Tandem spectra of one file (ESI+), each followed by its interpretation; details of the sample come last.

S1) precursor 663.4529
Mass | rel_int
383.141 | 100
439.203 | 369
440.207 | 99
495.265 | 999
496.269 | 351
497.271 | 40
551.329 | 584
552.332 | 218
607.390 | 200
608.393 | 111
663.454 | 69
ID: Assigned ions: 607.390 C38H56O4P+, 551.329 C34H48O4P+, 495.265 C30H40O4P+, 439.203 C26H32O4P+, 383.141 C22H24O4P+. Tris(2,4-di-tert-butylphenyl)phosphate, C42H63O4P, [M+H]+, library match (level 2). SMILES CC(C)(C)c1ccc(OP(=O)(Oc2ccc(C(C)(C)C)cc2C(C)(C)C)Oc2ccc(C(C)(C)C)cc2C(C)(C)C)c(C(C)(C)C)c1 Isomers are not excluded. RT 9.8 min.

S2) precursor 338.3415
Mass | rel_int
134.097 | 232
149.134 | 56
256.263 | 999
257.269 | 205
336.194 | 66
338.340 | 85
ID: Ion formula C22H44NO+; adduct and structure open. RT 8.1 min.
Ranked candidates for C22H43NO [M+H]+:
37% N-cyclohexylhexadecanamide, CCCCCCCCCCCCCCCC(=O)NC1CCCCC1
63% something else

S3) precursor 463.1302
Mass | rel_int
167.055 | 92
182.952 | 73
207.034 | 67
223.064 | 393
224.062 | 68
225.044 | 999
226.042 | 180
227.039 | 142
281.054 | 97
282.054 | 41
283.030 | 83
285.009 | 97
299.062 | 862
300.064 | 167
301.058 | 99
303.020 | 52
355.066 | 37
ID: Ion formula C23H22F3N2O3S+; adduct and structure open. RT 7.1 min.

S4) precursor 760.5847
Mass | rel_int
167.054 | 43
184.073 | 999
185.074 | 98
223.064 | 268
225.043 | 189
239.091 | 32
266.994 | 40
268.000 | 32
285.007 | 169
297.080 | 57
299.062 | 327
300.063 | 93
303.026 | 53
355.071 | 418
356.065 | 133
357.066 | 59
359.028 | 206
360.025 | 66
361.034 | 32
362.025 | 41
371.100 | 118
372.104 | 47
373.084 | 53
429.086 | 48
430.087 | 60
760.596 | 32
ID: Lipid: PC 34:1 (C42H82NO8P, [M+H]+). RT 9.4 min.

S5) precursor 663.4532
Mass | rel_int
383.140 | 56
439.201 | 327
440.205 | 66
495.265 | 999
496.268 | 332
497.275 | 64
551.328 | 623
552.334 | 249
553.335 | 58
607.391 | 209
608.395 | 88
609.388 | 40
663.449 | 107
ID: Level 2: Tris(2,4-di-tert-butylphenyl)phosphate | C42H63O4P | [M+H]+ | CC(C)(C)c1ccc(OP(=O)(Oc2ccc(C(C)(C)C)cc2C(C)(C)C)Oc2ccc(C(C)(C)C)cc2C(C)(C)C)c(C(C)(C)C)c1. RT 9.8 min.

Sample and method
MS platform: maXis
Run type: blank
Method: positive ESI, C18, maXis qTOF
Project: BileAcid - AnimalExtracts 88 positive
